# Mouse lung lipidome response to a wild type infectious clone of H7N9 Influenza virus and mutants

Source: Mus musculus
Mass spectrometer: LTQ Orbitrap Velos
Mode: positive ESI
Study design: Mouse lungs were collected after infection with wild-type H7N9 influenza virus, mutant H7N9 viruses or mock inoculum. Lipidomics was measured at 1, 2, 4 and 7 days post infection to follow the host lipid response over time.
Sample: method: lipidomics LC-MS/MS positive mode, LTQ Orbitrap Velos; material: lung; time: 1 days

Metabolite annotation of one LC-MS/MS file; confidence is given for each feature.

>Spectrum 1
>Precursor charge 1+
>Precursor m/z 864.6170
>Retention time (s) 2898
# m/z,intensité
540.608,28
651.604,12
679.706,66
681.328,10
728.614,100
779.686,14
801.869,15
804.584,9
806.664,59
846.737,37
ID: Not annotated.

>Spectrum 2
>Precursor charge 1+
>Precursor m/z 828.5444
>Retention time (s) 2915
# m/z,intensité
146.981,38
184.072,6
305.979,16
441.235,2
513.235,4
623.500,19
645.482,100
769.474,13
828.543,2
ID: C46H80NNaO8P+; most likely C46H80NO8P as [M+Na]+. No structure assigned. Confidence 0.97.
Peaks:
  146.981: C2H5NaO4P+
  513.235: C27H39NaO6P+
  769.474: C43H71NaO8P+ (loss of C3H9N)
  828.543: C46H80NNaO8P+ precursor

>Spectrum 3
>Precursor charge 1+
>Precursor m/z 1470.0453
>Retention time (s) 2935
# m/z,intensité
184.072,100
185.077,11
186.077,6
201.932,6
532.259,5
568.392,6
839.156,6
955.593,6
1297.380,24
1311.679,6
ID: No confident match or formula.

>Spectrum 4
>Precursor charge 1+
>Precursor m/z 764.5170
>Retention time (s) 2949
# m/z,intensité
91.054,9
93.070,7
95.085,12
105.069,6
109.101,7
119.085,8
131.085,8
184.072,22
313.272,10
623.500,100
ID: The ion is C43H75NO8P+. Likely class: Glycerophospholipids. Confidence 1.00.
Peaks:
  91.054: C7H7+
  93.070: C7H9+
  95.085: C7H11+
  105.069: C8H9+
  109.101: C8H13+
  119.085: C9H11+
  131.085: C10H11+
  184.072: C5H15NO4P+
  313.272: C19H37O3+
  623.500: C41H67O4+ (loss of C2H8NO4P)

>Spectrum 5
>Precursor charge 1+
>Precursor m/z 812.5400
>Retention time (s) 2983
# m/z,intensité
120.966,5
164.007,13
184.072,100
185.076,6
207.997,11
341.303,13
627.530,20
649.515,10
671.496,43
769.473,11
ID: C44H79NO10P+; most likely C44H78NO10P as [M+H]+. No structure assigned. Likely class: Glycerophospholipids. Confidence 0.98.
Peaks:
  184.072: C5H15NO4P+
  341.303: C21H41O3+
  627.530: C41H71O4+ (loss of C3H8NO6P)
  671.496: C38H72O7P+ (loss of C6H7NO3)

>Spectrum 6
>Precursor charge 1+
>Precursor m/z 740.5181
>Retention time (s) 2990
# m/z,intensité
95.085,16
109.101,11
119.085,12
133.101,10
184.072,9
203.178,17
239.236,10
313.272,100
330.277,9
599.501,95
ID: The ion is C41H75NO8P+. Likely class: Glycerophospholipids. Confidence 1.00.
Peaks:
  95.085: C7H11+
  109.101: C8H13+
  119.085: C9H11+
  133.101: C10H13+
  184.072: C5H15NO4P+
  203.178: C15H23+
  239.236: C16H31O+
  313.272: C19H37O3+
  330.277: C22H36NO+
  599.501: C39H67O4+ (loss of C2H8NO4P)

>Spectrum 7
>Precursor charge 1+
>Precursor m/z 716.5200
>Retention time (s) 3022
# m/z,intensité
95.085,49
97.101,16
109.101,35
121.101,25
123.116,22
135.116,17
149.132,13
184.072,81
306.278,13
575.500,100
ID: The ion is C39H75NO8P+. Likely class: Glycerophospholipids. Confidence 1.00.
Peaks:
  95.085: C7H11+
  97.101: C7H13+
  109.101: C8H13+
  121.101: C9H13+
  123.116: C9H15+
  135.116: C10H15+
  149.132: C11H17+
  184.072: C5H15NO4P+
  306.278: C20H36NO+
  575.500: C37H67O4+ (loss of C2H8NO4P)

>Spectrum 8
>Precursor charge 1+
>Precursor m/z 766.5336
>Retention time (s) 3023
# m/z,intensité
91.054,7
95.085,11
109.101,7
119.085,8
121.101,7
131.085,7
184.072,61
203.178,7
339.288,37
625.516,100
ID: The ion is C43H77NO8P+. Likely class: Glycerophospholipids. Confidence 1.00.
Peaks:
  91.054: C7H7+
  95.085: C7H11+
  109.101: C8H13+
  119.085: C9H11+
  121.101: C9H13+
  131.085: C10H11+
  184.072: C5H15NO4P+
  203.178: C15H23+
  339.288: C21H39O3+
  625.516: C41H69O4+ (loss of C2H8NO4P)

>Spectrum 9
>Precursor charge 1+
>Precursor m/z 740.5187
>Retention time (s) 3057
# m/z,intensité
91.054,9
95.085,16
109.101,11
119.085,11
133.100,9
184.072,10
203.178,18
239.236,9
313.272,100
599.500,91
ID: The ion is C41H75NO8P+. Likely class: Glycerophospholipids. Confidence 1.00.
Peaks:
  91.054: C7H7+
  95.085: C7H11+
  109.101: C8H13+
  119.085: C9H11+
  133.100: C10H13+
  184.072: C5H15NO4P+
  203.178: C15H23+
  239.236: C16H31O+
  313.272: C19H37O3+
  599.500: C39H67O4+ (loss of C2H8NO4P)

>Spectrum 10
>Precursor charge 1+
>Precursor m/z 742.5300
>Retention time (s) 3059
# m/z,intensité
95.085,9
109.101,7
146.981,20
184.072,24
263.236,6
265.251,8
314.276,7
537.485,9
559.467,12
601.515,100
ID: The ion is C41H77NO8P+. Likely class: Glycerophospholipids. Confidence 1.00.
Peaks:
  95.085: C7H11+
  109.101: C8H13+
  184.072: C5H15NO4P+
  263.236: C18H31O+
  265.251: C18H33O+
  537.485: C34H65O4+
  601.515: C39H69O4+ (loss of C2H8NO4P)

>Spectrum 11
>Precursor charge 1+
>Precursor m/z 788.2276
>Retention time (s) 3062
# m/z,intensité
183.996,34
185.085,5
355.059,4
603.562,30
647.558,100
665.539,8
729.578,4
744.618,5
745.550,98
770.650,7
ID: No annotation.

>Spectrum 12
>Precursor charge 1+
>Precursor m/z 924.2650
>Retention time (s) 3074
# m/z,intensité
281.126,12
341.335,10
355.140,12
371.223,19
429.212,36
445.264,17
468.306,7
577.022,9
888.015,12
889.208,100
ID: Not annotated.

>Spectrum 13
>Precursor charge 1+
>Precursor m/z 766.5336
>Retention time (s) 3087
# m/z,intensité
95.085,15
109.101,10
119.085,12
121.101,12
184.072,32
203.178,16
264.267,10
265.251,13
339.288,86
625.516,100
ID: The ion is C43H77NO8P+. Likely class: Glycerophospholipids. Confidence 1.00.
Peaks:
  95.085: C7H11+
  109.101: C8H13+
  119.085: C9H11+
  121.101: C9H13+
  184.072: C5H15NO4P+
  203.178: C15H23+
  264.267: C18H34N+
  265.251: C18H33O+
  339.288: C21H39O3+
  625.516: C41H69O4+ (loss of C2H8NO4P)

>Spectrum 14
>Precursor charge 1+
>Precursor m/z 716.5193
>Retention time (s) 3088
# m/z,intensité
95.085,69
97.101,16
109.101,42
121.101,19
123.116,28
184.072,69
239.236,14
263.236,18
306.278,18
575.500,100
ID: The ion is C39H75NO8P+. Likely class: Glycerophospholipids. Confidence 1.00.
Peaks:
  95.085: C7H11+
  97.101: C7H13+
  109.101: C8H13+
  121.101: C9H13+
  123.116: C9H15+
  184.072: C5H15NO4P+
  239.236: C16H31O+
  263.236: C18H31O+
  306.278: C20H36NO+
  575.500: C37H67O4+ (loss of C2H8NO4P)

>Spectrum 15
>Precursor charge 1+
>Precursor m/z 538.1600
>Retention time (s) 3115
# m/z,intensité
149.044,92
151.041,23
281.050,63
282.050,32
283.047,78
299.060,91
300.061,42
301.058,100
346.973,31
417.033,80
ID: Unknown.

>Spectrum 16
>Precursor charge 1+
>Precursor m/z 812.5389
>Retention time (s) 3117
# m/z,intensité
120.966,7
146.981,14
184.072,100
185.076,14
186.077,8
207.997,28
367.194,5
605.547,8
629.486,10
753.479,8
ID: [M+H]+ of PS 38:4, C44H78NO10P. Confidence 0.94.
Peaks:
  184.072: C5H15NO4P+
  605.547: C39H73O4+
  629.486: C36H70O6P+ (loss of C8H9NO4)

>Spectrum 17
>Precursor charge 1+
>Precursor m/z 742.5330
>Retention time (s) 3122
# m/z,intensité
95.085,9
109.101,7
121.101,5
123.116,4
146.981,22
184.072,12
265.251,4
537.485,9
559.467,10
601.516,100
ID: The ion is C41H77NO8P+. Likely class: Glycerophospholipids. Confidence 1.00.
Peaks:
  95.085: C7H11+
  109.101: C8H13+
  121.101: C9H13+
  123.116: C9H15+
  184.072: C5H15NO4P+
  265.251: C18H33O+
  537.485: C34H65O4+
  601.516: C39H69O4+ (loss of C2H8NO4P)

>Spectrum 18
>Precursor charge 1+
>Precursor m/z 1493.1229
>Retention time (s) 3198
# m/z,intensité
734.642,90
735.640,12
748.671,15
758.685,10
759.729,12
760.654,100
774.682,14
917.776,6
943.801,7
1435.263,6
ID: Not annotated.

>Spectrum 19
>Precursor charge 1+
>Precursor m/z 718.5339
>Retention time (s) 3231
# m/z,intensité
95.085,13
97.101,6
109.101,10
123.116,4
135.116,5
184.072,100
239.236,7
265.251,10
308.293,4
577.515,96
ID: The ion is C39H77NO8P+. Confidence 1.00.
Peaks:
  95.085: C7H11+
  97.101: C7H13+
  109.101: C8H13+
  123.116: C9H15+
  135.116: C10H15+
  184.072: C5H15NO4P+
  239.236: C16H31O+
  265.251: C18H33O+
  308.293: C20H38NO+
  577.515: C37H69O4+ (loss of C2H8NO4P)

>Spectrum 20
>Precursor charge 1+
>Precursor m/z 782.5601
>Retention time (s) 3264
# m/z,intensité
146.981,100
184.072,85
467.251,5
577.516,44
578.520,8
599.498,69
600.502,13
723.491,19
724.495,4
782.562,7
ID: [M+Na]+ of PC 34:1, C42H82NO8P. Confidence 0.97.
Peaks:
  146.981: C2H5NaO4P+
  467.251: C23H41NaO6P+
  723.491: C39H73NaO8P+ (loss of C3H9N)
  782.562: C42H82NNaO8P+ precursor

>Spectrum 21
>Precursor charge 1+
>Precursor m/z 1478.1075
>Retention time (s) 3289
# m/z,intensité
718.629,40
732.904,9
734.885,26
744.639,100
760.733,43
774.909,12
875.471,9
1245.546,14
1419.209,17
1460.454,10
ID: No confident match or formula.

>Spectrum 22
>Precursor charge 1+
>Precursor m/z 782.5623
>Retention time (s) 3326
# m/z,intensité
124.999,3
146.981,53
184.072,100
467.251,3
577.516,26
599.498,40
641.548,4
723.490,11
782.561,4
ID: The ion is C42H82NNaO8P+. Likely class: Glycerophospholipids. Confidence 0.97.
Peaks:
  146.981: C2H5NaO4P+
  599.498: C37H68NaO4+ (loss of C5H14NO4P)
  723.490: C39H73NaO8P+ (loss of C3H9N)
  782.561: C42H82NNaO8P+ precursor

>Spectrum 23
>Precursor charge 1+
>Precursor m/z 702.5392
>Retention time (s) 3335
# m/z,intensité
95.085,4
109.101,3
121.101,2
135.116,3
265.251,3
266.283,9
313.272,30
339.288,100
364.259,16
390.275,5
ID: C39H77NO7P+; most likely C39H76NO7P as [M+H]+. No structure assigned. Likely class: Glycerophospholipids. Confidence 0.97.
Peaks:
  266.283: C18H36N+
  313.272: C19H37O3+
  339.288: C21H39O3+
  364.259: C18H39NO4P+
  390.275: C20H41NO4P+

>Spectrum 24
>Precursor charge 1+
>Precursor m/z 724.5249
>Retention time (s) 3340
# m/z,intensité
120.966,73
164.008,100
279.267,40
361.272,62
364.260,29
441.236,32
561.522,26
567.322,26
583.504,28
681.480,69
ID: The ion is C39H76NNaO7P+. Likely class: Glycerophospholipids. Confidence 0.95.
Peaks:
  164.008: C2H8NNaO4P+
  279.267: C19H35O+
  361.272: C23H37O3+
  441.236: C21H39NaO6P+
  583.504: C37H68NaO3+ (loss of C2H8NO4P)
  681.480: C37H71NaO7P+ (loss of C2H5N)

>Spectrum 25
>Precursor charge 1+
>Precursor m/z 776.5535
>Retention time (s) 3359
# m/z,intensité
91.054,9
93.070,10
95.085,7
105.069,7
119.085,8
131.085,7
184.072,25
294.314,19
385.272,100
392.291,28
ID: The ion is C45H79NO7P+. Likely class: Glycerophospholipids. Confidence 1.00.
Peaks:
  91.054: C7H7+
  93.070: C7H9+
  95.085: C7H11+
  105.069: C8H9+
  119.085: C9H11+
  131.085: C10H11+
  184.072: C5H15NO4P+
  294.314: C20H40N+
  385.272: C25H37O3+
  392.291: C20H43NO4P+

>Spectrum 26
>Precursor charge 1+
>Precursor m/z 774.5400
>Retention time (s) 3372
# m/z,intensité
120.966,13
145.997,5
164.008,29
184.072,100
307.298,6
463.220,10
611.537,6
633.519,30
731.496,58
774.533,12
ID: Formula only (level 4): ion C45H77NO7P+; adduct uncertain.
Peaks:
  184.072: C5H15NO4P+
  307.298: C21H39O+
  463.220: C25H36O6P+
  611.537: C41H71O3+ (loss of C4H6NO4P)
  731.496: C43H72O7P+ (loss of C2H5N)
  774.533: C45H77NO7P+ precursor

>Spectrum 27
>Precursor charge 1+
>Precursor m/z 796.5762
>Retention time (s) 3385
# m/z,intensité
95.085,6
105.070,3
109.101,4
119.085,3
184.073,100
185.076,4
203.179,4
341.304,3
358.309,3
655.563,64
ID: The ion is C45H83NO8P+. Likely class: Glycerophospholipids. Confidence 0.99.
Peaks:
  95.085: C7H11+
  184.073: C5H15NO4P+
  655.563: C43H75O4+ (loss of C2H8NO4P)

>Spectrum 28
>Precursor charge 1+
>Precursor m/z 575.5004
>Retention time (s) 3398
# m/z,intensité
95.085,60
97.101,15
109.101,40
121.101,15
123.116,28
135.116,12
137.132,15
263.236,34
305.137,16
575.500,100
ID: C37H67O4+; most likely C37H68O5 as [M+H-H2O]+. No structure assigned. Likely class: Glycerolipids. Confidence 0.95.
Peaks:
  95.085: C7H11+
  97.101: C7H13+
  109.101: C8H13+
  121.101: C9H13+
  123.116: C9H15+
  135.116: C10H15+
  137.132: C10H17+
  263.236: C18H31O+
  575.500: C37H67O4+ precursor

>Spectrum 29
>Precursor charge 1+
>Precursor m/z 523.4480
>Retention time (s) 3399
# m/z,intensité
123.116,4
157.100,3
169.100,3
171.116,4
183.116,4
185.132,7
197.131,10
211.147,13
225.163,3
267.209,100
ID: The ion is C36H59O2+. Confidence 0.96.
Peaks:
  171.116: C13H15+
  183.116: C14H15+
  185.132: C14H17+
  197.131: C15H17+
  211.147: C16H19+
  267.209: C20H27+

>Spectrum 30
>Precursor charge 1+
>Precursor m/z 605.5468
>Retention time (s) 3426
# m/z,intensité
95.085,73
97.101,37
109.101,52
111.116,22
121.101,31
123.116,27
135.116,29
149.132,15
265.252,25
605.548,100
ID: C39H73O4+; most likely C39H74O5 as [M+H-H2O]+. No structure assigned. Likely class: Glycerolipids. Confidence 0.95.
Peaks:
  95.085: C7H11+
  97.101: C7H13+
  109.101: C8H13+
  111.116: C8H15+
  121.101: C9H13+
  123.116: C9H15+
  135.116: C10H15+
  149.132: C11H17+
  265.252: C18H33O+
  605.548: C39H73O4+ precursor

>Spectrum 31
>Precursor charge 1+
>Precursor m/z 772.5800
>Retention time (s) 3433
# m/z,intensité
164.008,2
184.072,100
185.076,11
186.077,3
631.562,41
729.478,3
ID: The ion is C43H83NO8P+. Likely class: Glycerophospholipids. Confidence 1.00.
Peaks:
  184.072: C5H15NO4P+
  631.562: C41H75O4+ (loss of C2H8NO4P)

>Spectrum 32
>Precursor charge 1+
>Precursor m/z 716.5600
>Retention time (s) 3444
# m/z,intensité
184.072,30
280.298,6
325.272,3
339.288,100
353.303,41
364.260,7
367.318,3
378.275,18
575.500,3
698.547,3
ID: C40H79NO7P+; most likely C40H78NO7P as [M+H]+. No structure assigned. Likely class: Glycerophospholipids. Confidence 0.99.
Peaks:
  184.072: C5H15NO4P+
  280.298: C19H38N+
  339.288: C21H39O3+
  353.303: C22H41O3+
  364.260: C18H39NO4P+
  378.275: C19H41NO4P+

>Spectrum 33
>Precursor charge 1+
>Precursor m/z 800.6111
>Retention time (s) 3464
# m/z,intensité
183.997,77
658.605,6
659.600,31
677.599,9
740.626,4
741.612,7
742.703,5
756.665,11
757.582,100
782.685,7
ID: Lipid: PE 40:2 (C45H86NO8P, [M+H]+).
Peaks:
  677.599: C43H82O3P+ (loss of C2H5NO5)
  741.612: C44H86O6P+ (loss of CHNO2)

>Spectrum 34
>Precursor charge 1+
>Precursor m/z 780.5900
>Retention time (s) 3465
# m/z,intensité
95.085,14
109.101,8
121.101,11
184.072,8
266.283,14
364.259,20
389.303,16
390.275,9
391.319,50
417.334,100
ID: The ion is C45H83NO7P+. Likely class: Glycerophospholipids. Confidence 0.98.
Peaks:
  95.085: C7H11+
  109.101: C8H13+
  121.101: C9H13+
  184.072: C5H15NO4P+
  266.283: C18H36N+
  364.259: C18H39NO4P+
  389.303: C25H41O3+
  390.275: C20H41NO4P+
  391.319: C25H43O3+
  417.334: C27H45O3+

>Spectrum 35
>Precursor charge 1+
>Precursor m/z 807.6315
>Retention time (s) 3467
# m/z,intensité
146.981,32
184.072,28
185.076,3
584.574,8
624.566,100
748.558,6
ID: [M+Na]+ of SM 40:2;O2, C45H89N2O6P. Confidence 0.94.
Peaks:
  146.981: C2H5NaO4P+
  624.566: C40H75NNaO2+ (loss of C5H14NO4P)
  748.558: C42H80NNaO6P+ (loss of C3H9N)

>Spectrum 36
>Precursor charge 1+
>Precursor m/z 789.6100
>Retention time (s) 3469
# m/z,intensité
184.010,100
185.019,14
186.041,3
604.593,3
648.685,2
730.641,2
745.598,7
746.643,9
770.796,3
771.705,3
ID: No annotation.

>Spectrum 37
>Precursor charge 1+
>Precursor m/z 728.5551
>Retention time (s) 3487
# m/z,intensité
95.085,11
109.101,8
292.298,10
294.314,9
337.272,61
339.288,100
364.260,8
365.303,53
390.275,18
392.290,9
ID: C41H79NO7P+; most likely C41H78NO7P as [M+H]+. No structure assigned. Likely class: Glycerophospholipids. Confidence 1.00.
Peaks:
  95.085: C7H11+
  109.101: C8H13+
  292.298: C20H38N+
  294.314: C20H40N+
  337.272: C21H37O3+
  339.288: C21H39O3+
  364.260: C18H39NO4P+
  365.303: C23H41O3+
  390.275: C20H41NO4P+
  392.290: C20H43NO4P+

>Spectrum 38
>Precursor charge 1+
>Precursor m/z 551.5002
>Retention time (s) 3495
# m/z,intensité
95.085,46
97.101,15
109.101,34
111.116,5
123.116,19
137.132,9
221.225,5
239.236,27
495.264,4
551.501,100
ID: The ion is C35H67O4+. Likely class: Glycerolipids. Confidence 1.00.
Peaks:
  95.085: C7H11+
  97.101: C7H13+
  109.101: C8H13+
  111.116: C8H15+
  123.116: C9H15+
  137.132: C10H17+
  221.225: C16H29+
  239.236: C16H31O+
  551.501: C35H67O4+ precursor
